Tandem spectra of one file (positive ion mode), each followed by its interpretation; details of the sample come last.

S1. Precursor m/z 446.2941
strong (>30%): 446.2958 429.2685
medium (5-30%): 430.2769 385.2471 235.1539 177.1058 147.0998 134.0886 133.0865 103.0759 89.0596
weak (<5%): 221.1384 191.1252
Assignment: C19H44NO10+; most likely C19H40O10 as [M+NH4]+. No structure assigned. Retention time: 2.4 min.
Ranked candidates for C19H40O10 [M+NH4]+: 51% nonaethylene glycol monomethyl ether, COCCOCCOCCOCCOCCOCCOCCOCCOCCO; 3% CC(CO)OCCOCCOCCOCCOCCOCCOCCOCCO (in silico); 46% other

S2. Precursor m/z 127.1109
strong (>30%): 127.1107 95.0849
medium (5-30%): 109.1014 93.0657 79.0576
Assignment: Main product ions: 109.1014 C8H13+, 95.0849 C7H11+. C8H15O+; most likely C8H14O as [M+H]+. No structure assigned. Retention time: 6.1 min.
Ranked candidates for C8H14O [M+H]+: 10% 1-methoxy-3-methylidenecyclohexane, C=C1CCCC(OC)C1; 5% 4-methoxy-1-methylcyclohexene, COC1CC=C(C)CC1; 5% 4-methoxy-1,2-dimethylcyclopentene, COC1CC(C)=C(C)C1; 4% 5-methoxy-1-methylcyclohexene, COC1CCC=C(C)C1; 76% other

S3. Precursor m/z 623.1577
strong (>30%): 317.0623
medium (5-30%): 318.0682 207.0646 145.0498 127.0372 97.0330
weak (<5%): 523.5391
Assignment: Fragments: 317.0623 C16H13O7+, 127.0372 C6H7O3+. C28H31O16+; most likely C28H30O16 as [M+H]+. No structure assigned. Class: Flavonoids. Retention time: 3.0 min.

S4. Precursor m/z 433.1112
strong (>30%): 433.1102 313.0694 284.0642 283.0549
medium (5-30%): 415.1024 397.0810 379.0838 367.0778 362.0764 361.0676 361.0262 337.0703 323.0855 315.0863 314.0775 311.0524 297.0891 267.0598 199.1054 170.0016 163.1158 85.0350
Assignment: Composition C21H21O10+; not identified further. Class: Flavonoids. Possibly formed in the source. Retention time: 2.3 min.

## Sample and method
Acquired on: maXis 4G
Run details: run type: blank
Title: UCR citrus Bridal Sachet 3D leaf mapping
